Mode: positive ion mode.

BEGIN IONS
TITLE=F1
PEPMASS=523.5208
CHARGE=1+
523.525 7 precursor
368.707 3
310.310 5 C20H40NO+
299.305 21
285.290 19 C17H37N2O+
283.282 4
282.279 99 C18H36NO+
281.296 27 C18H37N2+
269.266 4
268.264 100 C17H34NO+
267.280 30 C17H35N2+
176.895 3
109.880 3
99.105 3
81.000 3
END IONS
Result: Likely formula C33H66N2O2 ([M+H]+, ion C33H67N2O2+). RT = 545 s.
Ranked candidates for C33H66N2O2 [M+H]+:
N-[(hexadecanoylamino)methyl]hexadecanamide, CCCCCCCCCCCCCCCC(=O)NCNC(=O)CCCCCCCCCCCCCCC, p=11%
CCCCCCCCCCCCCCCC(=O)NCCNC(=O)CCCCCCCCCCCCCC (in silico), p=7%
N-[3-(pentadecanoylamino)propyl]pentadecanamide, CCCCCCCCCCCCCCC(=O)NCCCNC(=O)CCCCCCCCCCCCCC, p=4%
none of these, p=78%

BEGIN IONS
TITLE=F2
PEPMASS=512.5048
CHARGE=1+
512.504 89 precursor
401.809 7
392.226 6
378.674 6
309.149 6
284.267 6
283.264 75 C18H35O2+
256.264 100 C16H34NO+
141.167 6
121.047 5
102.092 6 C5H12NO+
88.076 10 C4H10NO+
77.941 5
57.070 9 C4H9+
END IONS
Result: Composition C32H66NO3+; not identified further. RT = 511 s

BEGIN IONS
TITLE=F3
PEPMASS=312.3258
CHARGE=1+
312.327 100 precursor
278.126 1
141.984 2
126.929 1
116.107 1 C6H14NO+
71.086 2 C5H11+
57.070 3 C4H9+
END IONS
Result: Composition C20H42NO+; not identified further. RT = 525 s

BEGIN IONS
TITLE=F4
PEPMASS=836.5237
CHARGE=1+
695.502 25
184.074 11 C5H15NO4P+
173.132 8 C13H17+
145.101 32 C11H13+
143.086 23 C11H11+
133.101 27 C10H13+
131.085 58 C10H11+
129.070 24 C10H9+
121.101 8 C9H13+
119.086 42 C9H11+
117.070 48 C9H9+
109.101 9 C8H13+
107.086 24 C8H11+
105.070 42 C8H9+
95.086 24 C7H11+
93.070 51 C7H9+
91.054 100 C7H7+
81.070 42 C6H9+
79.055 70 C6H7+
69.070 17 C5H9+
67.055 48 C5H7+
55.055 8 C4H7+
END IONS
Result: Composition C49H75NO8P+; not identified further. Likely class: Glycerophospholipids. RT = 547 s

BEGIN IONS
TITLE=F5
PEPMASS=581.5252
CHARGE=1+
535.521 32 C34H67N2O2+
299.307 13 C18H39N2O+
297.291 12 C18H37N2O+
293.154 7
282.279 100 C18H36NO+
281.296 22 C18H37N2+
280.263 90 C18H34NO+
279.280 29 C18H35N2+
123.927 7
116.861 6
END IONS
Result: Tentative composition C35H69N2O4+. RT = 552 s

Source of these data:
Source: Mus musculus
Mass spectrometer: Q Exactive
Preparation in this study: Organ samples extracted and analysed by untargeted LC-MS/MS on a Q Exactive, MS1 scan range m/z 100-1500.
Material: brain
Sex: female
Study: ABX 3D Mouse Plates 22-28
Repository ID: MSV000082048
